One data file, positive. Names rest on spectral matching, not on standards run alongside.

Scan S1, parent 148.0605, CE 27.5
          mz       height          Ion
     56.0504        0.074 C3H6N+ (C2H4O4 lost)
     65.0394        0.048
     84.0451        1.000 C4H6NO+ (CH2O2 + H2O lost)
     85.0292        0.022 C4H5O2+ (CH5NO2 lost)
     85.0485        0.033
     85.0849        0.023
    102.0556        0.147 C4H8NO2+ (CH2O2 lost)
    121.0286        0.045
    130.0500        0.072 C5H8NO3+ (H2O lost)
Call: Level 2: glutamic acid | C5H9NO4 | [M+H]+ | NC(CCC(=O)O)C(=O)O. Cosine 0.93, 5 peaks.

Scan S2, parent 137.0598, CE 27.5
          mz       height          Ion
     65.0395        0.069 C5H5+ (C3H4O2 lost)
     81.0705        0.027
     91.0549        1.000 C7H7+ (CH2O2 lost)
     94.0421        0.051
    109.0654        0.036
    119.0495        0.316 C8H7O+ (H2O lost)
    122.0367        0.061
    137.0599        0.338  precursor
Call: Likely formula C8H8O2 ([M+H]+, ion C8H9O2+). Estimated probability 0.81.
Structure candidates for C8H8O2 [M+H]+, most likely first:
  3,4-Dihydroxystyrene, C=Cc1ccc(O)c(O)c1, p=0.16
  2-hydroxy-3-methylcyclohepta-2,4,6-trien-1-one, Cc1ccccc(=O)c1O, p=0.04
  2'-Hydroxyacetophenone, CC(=O)c1ccccc1O, p=0.03
  Phenylacetic acid, O=C(O)Cc1ccccc1, p=0.03
  other, p=0.74

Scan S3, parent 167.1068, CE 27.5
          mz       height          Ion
     55.0551        0.141      C4H7+
     69.0707        0.459 C5H9+ (C5H6O2 lost)
     79.0550        0.189 C6H7+ (C4H8O2 lost)
     81.0707        0.147 C6H9+ (C4H6O2 lost)
     91.0548        0.153 C7H7+ (C3H8O2 lost)
     93.0705        0.850 C7H9+ (C3H6O2 lost)
    105.0704        0.247 C8H9+ (C2H6O2 lost)
    121.1015        1.000 C9H13+ (CH2O2 lost)
    149.0963        0.155 C10H13O+ (H2O lost)
    167.1069        0.349  precursor
Call: Likely formula C10H14O2 ([M+H]+, ion C10H15O2+). Estimated probability 0.96.
Structure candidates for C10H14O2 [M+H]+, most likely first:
  Nepetalactone, CC1=COC(=O)C2C(C)CCC12, p=0.08
  3-propan-2-ylidene-5-prop-1-en-2-yloxolan-2-one, C=C(C)C1CC(=C(C)C)C(=O)O1, p=0.08
  Mintlactone, CC1=C2CCC(C)CC2OC1=O, p=0.04
  2,4-dimethyl-3-(2-methylprop-1-enyl)-2H-furan-5-one, CC(C)=CC1=C(C)C(=O)OC1C, p=0.04
  other, p=0.76

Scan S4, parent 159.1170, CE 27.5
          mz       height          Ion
     91.0549        0.074 C7H7+ (C5H8 lost)
    105.0704        0.150 C8H9+ (C4H6 lost)
    117.0703        0.154 C9H9+ (C3H6 lost)
    119.0859        0.119 C9H11+ (C3H4 lost)
    129.0702        0.202 C10H9+ (C2H6 lost)
    130.0781        0.069   C10H10+•
    131.0858        0.317 C10H11+ (C2H4 lost)
    144.0936        0.334   C11H12+•
    157.1012        0.038
    159.1171        1.000  precursor
Call: The ion is C12H15+. Estimated probability 1.00.

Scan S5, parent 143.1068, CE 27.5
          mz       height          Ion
     55.0551        0.957 C4H7+ (C4H8O2 lost)
     57.0708        0.460 C4H9+ (C4H6O2 lost)
     59.0500        0.457 C3H7O+ (C5H8O lost)
     69.0343        0.436 C4H5O+ (C4H10O lost)
     69.0707        0.289 C5H9+ (C3H6O2 lost)
     97.0289        0.478
     97.1017        1.000 C7H13+ (CH2O2 lost)
    115.0543        0.184
    125.0235        0.476
    128.0623        0.321
Call: The ion is C8H15O2+. Estimated probability 1.00.

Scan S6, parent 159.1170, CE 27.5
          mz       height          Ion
     76.9337        0.035
     91.0548        0.074 C7H7+ (C5H8 lost)
    105.0704        0.143 C8H9+ (C4H6 lost)
    117.0702        0.126 C9H9+ (C3H6 lost)
    119.0859        0.135 C9H11+ (C3H4 lost)
    129.0701        0.195 C10H9+ (C2H6 lost)
    130.0781        0.057   C10H10+•
    131.0857        0.255 C10H11+ (C2H4 lost)
    144.0935        0.307   C11H12+•
    159.1170        1.000  precursor
Call: The ion is C12H15+. Estimated probability 1.00.

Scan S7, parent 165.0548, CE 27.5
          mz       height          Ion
     91.0549        0.270 C7H7+ (C2H2O3 lost)
    119.0495        0.527 C8H7O+ (CH2O2 lost)
    123.0445        0.028 C7H7O2+ (C2H2O lost)
    147.0442        1.000 C9H7O2+ (H2O lost)
Call: Putatively p-coumaric acid (C9H8O3, [M+H]+): O=C(O)C=Cc1ccc(O)cc1 The isomer 3-hydroxycinnamic acid (O=C(O)C=Cc1cccc(O)c1) fits about as well.

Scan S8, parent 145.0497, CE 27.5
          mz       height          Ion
     57.0344        0.196 C3H5O+ (C3H4O3 lost)
     69.0343        0.620 C4H5O+ (C2H4O3 lost)
     71.0499        0.415 C4H7O+ (C2H2O3 lost)
     81.0343        0.220 C5H5O+ (CH2O2 + H2O lost)
     85.0291        0.630 C4H5O2+ (C2H4O2 lost)
     97.0291        0.247 C5H5O2+ (CH4O2 lost)
     99.0446        1.000 C5H7O2+ (CH2O2 lost)
    121.0167        0.224
    127.0393        0.204 C6H7O3+ (H2O lost)
    145.0496        0.144  precursor
Call: The ion is C6H9O4+. Estimated probability 1.00.

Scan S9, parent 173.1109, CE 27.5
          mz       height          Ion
     55.0551        0.072      C4H7+
     72.0815        0.034    C4H10N+
     72.9379        0.040
     85.0768        0.018 C4H9N2+ (C4H8S lost)
     89.0426        0.162 C4H9S+ (C4H8N2 lost)
     90.9483        0.032
    111.0445        0.019
    131.0639        0.422 C5H11N2S+ (C3H6 lost)
    149.9611        0.018
    173.1109        1.000  precursor
Call: Likely formula C8H16N2S ([M+H]+, ion C8H17N2S+). Estimated probability 0.96.
Structure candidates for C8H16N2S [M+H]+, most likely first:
  4-ethyl-N-propan-2-yl-4,5-dihydro-1,3-thiazol-2-amine, CCC1CSC(NC(C)C)=N1, p=0.13
  4,4-dimethyl-N-propan-2-yl-1,3-thiazolidin-2-imine, CC(C)N=C1NC(C)(C)CS1, p=0.03
  other, p=0.84

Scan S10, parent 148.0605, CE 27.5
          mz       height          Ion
     56.0503        0.072 C3H6N+ (C2H4O4 lost)
     56.9657        0.058
     65.0394        0.089
     84.0451        1.000 C4H6NO+ (CH2O2 + H2O lost)
     85.0291        0.034 C4H5O2+ (CH5NO2 lost)
     85.0484        0.022
    102.0554        0.159 C4H8NO2+ (CH2O2 lost)
    121.0288        0.074
    121.0399        0.025
    130.0499        0.077 C5H8NO3+ (H2O lost)
Call: [M+H]+, C5H9NO4, NC(CCC(=O)O)C(=O)O, glutamic acid [level 2]. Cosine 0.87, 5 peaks.

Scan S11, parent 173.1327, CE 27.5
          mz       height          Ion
    105.0704        0.097 C8H9+ (C5H8 lost)
    117.0703        0.131 C9H9+ (C4H8 lost)
    119.0859        0.131 C9H11+ (C4H6 lost)
    129.0701        0.101 C10H9+ (C3H8 lost)
    131.0858        0.534 C10H11+ (C3H6 lost)
    143.0857        0.181 C11H11+ (C2H6 lost)
    144.0937        0.092   C11H12+•
    145.1014        0.358 C11H13+ (C2H4 lost)
    158.1092        0.243   C12H14+•
    173.1328        1.000  precursor
Call: The ion is C13H17+. Estimated probability 1.00.

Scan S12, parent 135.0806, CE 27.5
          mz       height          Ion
     55.0187        0.142 C3H3O+ (C6H8 lost)
     69.0343        0.133 C4H5O+ (C5H6 lost)
     79.0549        0.566 C6H7+ (C3H4O lost)
     91.0548        1.000 C7H7+ (C2H4O lost)
     93.0705        0.164 C7H9+ (C2H2O lost)
    105.0703        0.333 C8H9+ (CH2O lost)
    107.0860        0.540 C8H11+ (CO lost)
    115.0546        0.274
    117.0702        0.215 C9H9+ (H2O lost)
    135.0806        0.379  precursor
Call: The ion is C9H11O+. Estimated probability 1.00.

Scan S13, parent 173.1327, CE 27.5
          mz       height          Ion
     72.9379        0.144
     83.0498        0.120
     91.0548        0.125 C7H7+ (C6H10 lost)
    111.0445        0.146
    119.0859        0.126 C9H11+ (C4H6 lost)
    131.0857        0.792 C10H11+ (C3H6 lost)
    143.0857        0.232 C11H11+ (C2H6 lost)
    145.1013        0.286 C11H13+ (C2H4 lost)
    158.1092        0.373   C12H14+•
    173.1327        1.000  precursor
Call: The ion is C13H17+. Estimated probability 1.00.
Structure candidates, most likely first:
  1,1,6-Trimethyl-1,2-dihydronaphthalene, Cc1ccc2c(c1)C=CCC2(C)C as [M+H]+, p=0.19
  4,6,7-trimethyl-1,2,3,4-tetrahydronaphthalen-1-ol, Cc1cc2c(cc1C)C(O)CCC2C as [M+H-H2O]+, p=0.09
  2,2,4,7-tetramethyl-1,3-dihydroinden-1-ol, Cc1ccc(C)c2c1CC(C)(C)C2O as [M+H-H2O]+, p=0.05
  other, p=0.67

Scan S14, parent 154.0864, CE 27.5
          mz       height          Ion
     56.9657        0.034
     60.0817        0.090
     68.0503        0.027
     91.0549        0.408 C7H7+ (CH5NO2 lost)
     95.0610        0.427
    113.0087        0.136
    119.0495        0.266 C8H7O+ (H2O + NH3 lost)
    131.0191        0.248
    137.0598        1.000 C8H9O2+ (NH3 lost)
    138.0634        0.023
Call: The ion is C8H12NO2+. Estimated probability 1.00.

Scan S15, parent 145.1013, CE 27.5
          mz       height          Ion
     62.9299        0.436
     71.0500        0.189
     91.0549        0.163 C7H7+ (C4H6 lost)
     99.0446        0.463
    105.0704        0.840 C8H9+ (C3H4 lost)
    117.0703        0.311 C9H9+ (C2H4 lost)
    121.9665        0.631
    129.0702        0.117 C10H9+ (CH4 lost)
    130.0781        0.495   C10H10+•
    145.1013        1.000  precursor
Call: The ion is C11H13+. Estimated probability 0.99.

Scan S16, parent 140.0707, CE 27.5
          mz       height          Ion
     53.0395        0.309 C4H5+ (C3H5NO2 lost)
     67.0551        0.466 C5H7+ (C2H3NO2 lost)
     93.0579        0.180    C6H7N+•
     94.0657        0.563 C6H8N+ (CH2O2 lost)
     95.0497        0.412 C6H7O+ (CH3NO lost)
     98.9759        0.351
    105.0452        0.149
    112.0761        0.175 C6H10NO+ (CO lost)
    122.0603        1.000 C7H8NO+ (H2O lost)
    140.0707        0.488  precursor
Call: The ion is C7H10NO2+. Estimated probability 1.00.

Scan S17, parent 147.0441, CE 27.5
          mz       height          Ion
     65.0394        0.109 C5H5+ (C4H2O2 lost)
     91.0548        1.000 C7H7+ (C2O2 lost)
    105.0705        0.046
    119.0495        0.898 C8H7O+ (CO lost)
    119.0859        0.045
    147.0442        0.329  precursor
Call: The ion is C9H7O2+. Estimated probability 1.00.

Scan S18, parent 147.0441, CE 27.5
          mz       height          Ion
     65.0394        0.125 C5H5+ (C4H2O2 lost)
     91.0549        1.000 C7H7+ (C2O2 lost)
     92.0583        0.024
    105.0704        0.058
    119.0495        0.895 C8H7O+ (CO lost)
    119.0857        0.059
    147.0442        0.380  precursor
Call: The ion is C9H7O2+. Estimated probability 1.00.

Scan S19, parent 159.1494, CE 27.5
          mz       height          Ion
     57.0708        0.075      C4H9+
     60.0817        0.052 C3H10N+ (C5H9NO lost)
     61.0405        0.436
    103.0871        1.000 C4H11N2O+ (C4H8 lost)
    131.0858        0.030
    159.1494        0.096  precursor
Call: Likely formula C8H18N2O ([M+H]+, ion C8H19N2O+). Estimated probability 0.95.
Structure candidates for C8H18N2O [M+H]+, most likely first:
  N-Nitrosodibutylamine (NDBA), CCCCN(CCCC)N=O, p=0.20
  N,N-bis(2-methylpropyl)nitrous amide, CC(C)CN(CC(C)C)N=O, p=0.04
  other, p=0.76

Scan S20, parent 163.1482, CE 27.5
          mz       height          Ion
     69.0707        0.188 C5H9+ (C7H10 lost)
     79.0550        0.156 C6H7+ (C6H12 lost)
     81.0706        0.234 C6H9+ (C6H10 lost)
     91.0548        0.098 C7H7+ (C5H12 lost)
     93.0705        0.350 C7H9+ (C5H10 lost)
     95.0861        0.216 C7H11+ (C5H8 lost)
    107.0860        1.000 C8H11+ (C4H8 lost)
    121.1015        0.274 C9H13+ (C3H6 lost)
    135.1169        0.093 C10H15+ (C2H4 lost)
    163.1483        0.414  precursor
Call: The ion is C12H19+. Estimated probability 1.00.

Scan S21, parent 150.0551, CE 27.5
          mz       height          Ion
     66.0428        0.021
     80.0502        0.059 C5H6N+ (C3H2O2 lost)
     94.0657        0.277 C6H8N+ (C2O2 lost)
     95.0735        0.080
    108.0449        0.042 C6H6NO+ (C2H2O lost)
    122.0321        0.044
    122.0603        1.000 C7H8NO+ (CO lost)
    123.0685        0.089
    132.0446        0.039
    150.0550        0.873  precursor
Call: The ion is C8H8NO2+. Estimated probability 1.00.

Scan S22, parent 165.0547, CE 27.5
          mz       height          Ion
     69.0342        0.031
     91.0548        0.289 C7H7+ (C2H2O3 lost)
     95.0497        0.108 C6H7O+ (C3H2O2 lost)
    119.0194        0.060
    119.0494        0.520 C8H7O+ (CH2O2 lost)
    119.0858        0.039
    123.0443        0.167 C7H7O2+ (C2H2O lost)
    142.0351        0.043
    147.0441        1.000 C9H7O2+ (H2O lost)
    165.0546        0.032  precursor
Call: [M+H]+ of p-coumaric acid (C9H8O3); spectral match. O=C(O)C=Cc1ccc(O)cc1 Alternative with the same formula: 3-hydroxycinnamic acid (O=C(O)C=Cc1cccc(O)c1). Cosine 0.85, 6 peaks.

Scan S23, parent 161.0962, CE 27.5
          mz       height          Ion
     91.0549        0.077 C7H7+ (C4H6O lost)
    105.0704        0.414 C8H9+ (C3H4O lost)
    119.0859        0.091 C9H11+ (C2H2O lost)
    121.0650        0.158 C8H9O+ (C3H4 lost)
    128.0623        0.042    C10H8+•
    133.0651        0.034 C9H9O+ (C2H4 lost)
    133.1014        0.256 C10H13+ (CO lost)
    145.0646        0.034 C10H9O+ (CH4 lost)
    146.0727        0.271  C10H10O+•
    161.0962        1.000  precursor
Call: The ion is C11H13O+. Estimated probability 1.00.
Structure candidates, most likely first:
  2,8-dimethyl-3,4-dihydro-2H-chromen-4-ol, Cc1cccc2c1OC(C)CC2O as [M+H-H2O]+, p=0.04
  2,6-dimethyl-2H-chromene, Cc1ccc2c(c1)C=CC(C)O2 as [M+H]+, p=0.03
  2,7-dimethyl-2H-chromene, Cc1ccc2c(c1)OC(C)C=C2 as [M+H]+, p=0.03
  Cc1ccc2c(c1)C(O)C(C)CO2 as [M+H-H2O]+ (in silico), p=0.03
  other, p=0.87

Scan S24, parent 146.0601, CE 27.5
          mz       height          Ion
     91.0549        0.321 C7H7+ (C2HNO lost)
    117.0578        0.055
    118.0655        1.000 C8H8N+ (CO lost)
    119.0496        0.072 C8H7O+ (HCN lost)
    119.0689        0.022
    128.0500        0.031
    146.0601        0.156  precursor
Call: The ion is C9H8NO+. Estimated probability 1.00.

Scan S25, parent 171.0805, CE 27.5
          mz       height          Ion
     72.0452        0.068
    115.0546        0.083 C9H7+ (C3H4O lost)
    128.0623        0.506    C10H8+•
    129.0705        0.048 C10H9+ (C2H2O lost)
    141.0699        0.048 C11H9+ (CH2O lost)
    143.0857        0.435 C11H11+ (CO lost)
    152.0622        0.073    C12H8+•
    153.0699        0.119 C12H9+ (H2O lost)
    156.0934        0.058
    171.0806        1.000  precursor
Call: The ion is C12H11O+. Estimated probability 1.00.

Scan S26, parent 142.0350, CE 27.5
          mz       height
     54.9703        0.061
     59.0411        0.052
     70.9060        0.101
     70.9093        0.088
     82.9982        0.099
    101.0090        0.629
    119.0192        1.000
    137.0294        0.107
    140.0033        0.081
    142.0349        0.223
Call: No confident match or formula.

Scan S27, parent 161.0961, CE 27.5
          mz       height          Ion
     67.0551        0.149 C5H7+ (C6H6O lost)
     79.0549        0.225 C6H7+ (C5H6O lost)
     91.0548        0.749 C7H7+ (C4H6O lost)
    105.0704        1.000 C8H9+ (C3H4O lost)
    107.0496        0.705 C7H7O+ (C4H6 lost)
    117.0703        0.313 C9H9+ (C2H4O lost)
    119.0859        0.802 C9H11+ (C2H2O lost)
    133.1013        0.531 C10H13+ (CO lost)
    143.0857        0.185 C11H11+ (H2O lost)
    161.0963        0.931  precursor
Call: The ion is C11H13O+. Estimated probability 1.00.

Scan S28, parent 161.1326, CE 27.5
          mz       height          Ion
     55.0551        0.055      C4H7+
     69.0707        0.061 C5H9+ (C7H8 lost)
     81.0706        0.044 C6H9+ (C6H8 lost)
     91.0548        0.106 C7H7+ (C5H10 lost)
     93.0705        0.038
    105.0704        0.474 C8H9+ (C4H8 lost)
    117.0702        0.047 C9H9+ (C3H8 lost)
    119.0859        1.000 C9H11+ (C3H6 lost)
    133.1014        0.213 C10H13+ (C2H4 lost)
    161.1326        0.618  precursor
Call: The ion is C12H17+. Estimated probability 0.99.

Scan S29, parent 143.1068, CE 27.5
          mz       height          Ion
     55.0551        0.161 C4H7+ (C4H8O2 lost)
     57.0709        0.145 C4H9+ (C4H6O2 lost)
     69.0343        0.324 C4H5O+ (C4H10O lost)
     71.0499        1.000 C4H7O+ (C4H8O lost)
     85.0655        0.440 C5H9O+ (C3H6O lost)
     97.0289        0.347
    101.9504        0.159
    107.0859        0.224 C8H11+ (2 H2O lost)
    125.0236        0.295
    128.0624        0.411
Call: The ion is C8H15O2+. Estimated probability 0.99.

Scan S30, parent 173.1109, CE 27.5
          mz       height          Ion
     55.0551        0.063      C4H7+
     72.0816        0.040    C4H10N+
     72.9379        0.018
     85.0767        0.022 C4H9N2+ (C4H8S lost)
     89.0426        0.189 C4H9S+ (C4H8N2 lost)
     90.9484        0.014
    131.0639        0.465 C5H11N2S+ (C3H6 lost)
    173.1109        1.000  precursor
Call: Likely formula C8H16N2S ([M+H]+, ion C8H17N2S+). Estimated probability 0.96.
Structure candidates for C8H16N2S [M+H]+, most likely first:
  4-ethyl-N-propan-2-yl-4,5-dihydro-1,3-thiazol-2-amine, CCC1CSC(NC(C)C)=N1, p=0.13
  4,4-dimethyl-N-propan-2-yl-1,3-thiazolidin-2-imine, CC(C)N=C1NC(C)(C)CS1, p=0.03
  other, p=0.84

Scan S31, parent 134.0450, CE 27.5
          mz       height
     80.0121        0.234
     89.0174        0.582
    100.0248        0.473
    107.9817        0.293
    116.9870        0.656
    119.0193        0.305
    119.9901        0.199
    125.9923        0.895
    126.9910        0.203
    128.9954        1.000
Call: Unknown.

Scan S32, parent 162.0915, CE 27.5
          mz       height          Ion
     89.0392        0.123 C7H5+ (C3H7NO lost)
    107.0860        0.516 C8H11+ (C2HNO lost)
    117.0338        0.122 C8H5O+ (C2H7N lost)
    117.0702        0.507 C9H9+ (CH3NO lost)
    119.0859        0.244 C9H11+ (HNCO lost)
    120.0813        0.111 C8H10N+ (C2H2O lost)
    134.0966        1.000 C9H12N+ (CO lost)
    135.0442        0.208
    145.0648        0.109 C10H9O+ (NH3 lost)
    162.0914        0.479  precursor
Call: Likely formula C10H11NO ([M+H]+, ion C10H12NO+). Estimated probability 0.84.

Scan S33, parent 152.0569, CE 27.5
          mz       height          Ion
     56.9657        0.034
    107.0497        0.139
    110.0353        0.147 C4H4N3O+ (CH2N2 lost)
    110.9757        0.042
    128.0457        0.031
    128.9861        0.032
    134.0603        0.035
    135.0304        0.324 C5H3N4O+ (NH3 lost)
    135.0441        0.060
    152.0569        1.000  precursor
Call: The ion is C5H6N5O+. Estimated probability 1.00.

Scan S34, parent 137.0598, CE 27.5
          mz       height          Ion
     65.0395        0.078 C5H5+ (C3H4O2 lost)
     79.0549        0.022
     81.0705        0.024
     91.0549        1.000 C7H7+ (CH2O2 lost)
     94.0418        0.033
    109.0653        0.025
    119.0495        0.311 C8H7O+ (H2O lost)
    122.0363        0.032
    137.0598        0.314  precursor
Call: Likely formula C8H8O2 ([M+H]+, ion C8H9O2+). Estimated probability 0.82.
Structure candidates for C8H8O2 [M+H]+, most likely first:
  3,4-Dihydroxystyrene, C=Cc1ccc(O)c(O)c1, p=0.16
  2-hydroxy-3-methylcyclohepta-2,4,6-trien-1-one, Cc1ccccc(=O)c1O, p=0.04
  2'-Hydroxyacetophenone, CC(=O)c1ccccc1O, p=0.03
  Phenylacetic acid, O=C(O)Cc1ccccc1, p=0.03
  other, p=0.74

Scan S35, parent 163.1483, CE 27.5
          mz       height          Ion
     69.0707        0.180 C5H9+ (C7H10 lost)
     79.0550        0.149 C6H7+ (C6H12 lost)
     81.0706        0.222 C6H9+ (C6H10 lost)
     91.0548        0.107 C7H7+ (C5H12 lost)
     93.0705        0.342 C7H9+ (C5H10 lost)
     95.0861        0.206 C7H11+ (C5H8 lost)
    107.0860        1.000 C8H11+ (C4H8 lost)
    121.1015        0.264 C9H13+ (C3H6 lost)
    135.1169        0.091 C10H15+ (C2H4 lost)
    163.1483        0.405  precursor
Call: The ion is C12H19+. Estimated probability 1.00.

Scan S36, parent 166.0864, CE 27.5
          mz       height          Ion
     93.0704        0.028 C7H9+ (C2H3NO2 lost)
    102.0096        0.028
    103.0547        0.111 C8H7+ (CH5NO2 lost)
    107.0497        0.026 C7H7O+ (C2H5NO lost)
    119.0193        0.024
    120.0200        0.038
    120.0811        1.000 C8H10N+ (CH2O2 lost)
    143.0364        0.033
    161.0296        0.029
    166.0862        0.040  precursor
Call: Neutral formula C9H11NO2 ([M+H]+); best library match Phenylalanine, SMILES NC(Cc1ccccc1)C(=O)O. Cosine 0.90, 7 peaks.

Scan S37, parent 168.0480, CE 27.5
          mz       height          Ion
     91.0549        1.000 C7H7+ (CH3NOS lost)
    117.0577        0.023
    134.0602        0.119 C8H8NO+ (H2S lost)
    168.0481        0.023  precursor
Call: Likely formula C8H9NOS ([M+H]+, ion C8H10NOS+). Class: Benzene and substituted derivatives. Estimated probability 0.92.
Structure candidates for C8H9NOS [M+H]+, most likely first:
  phenylthioacetohydroximic acid, ON=C(S)Cc1ccccc1, p=0.41
  other, p=0.59

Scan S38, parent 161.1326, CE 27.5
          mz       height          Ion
     69.0708        0.106 C5H9+ (C7H8 lost)
     79.0550        0.099 C6H7+ (C6H10 lost)
     81.0706        0.176 C6H9+ (C6H8 lost)
     91.0549        0.313 C7H7+ (C5H10 lost)
     93.0705        0.111 C7H9+ (C5H8 lost)
    105.0704        1.000 C8H9+ (C4H8 lost)
    117.0702        0.171 C9H9+ (C3H8 lost)
    119.0859        0.976 C9H11+ (C3H6 lost)
    133.1014        0.484 C10H13+ (C2H4 lost)
    161.1327        0.864  precursor
Call: The ion is C12H17+. Estimated probability 0.99.

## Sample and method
Species named by the depositors: Adiantum capillus-veneris
Acquired on: Q Exactive
Data set: Reference metabolome of Adiantum capillus-veneris, several tissues, redundant spectra removed
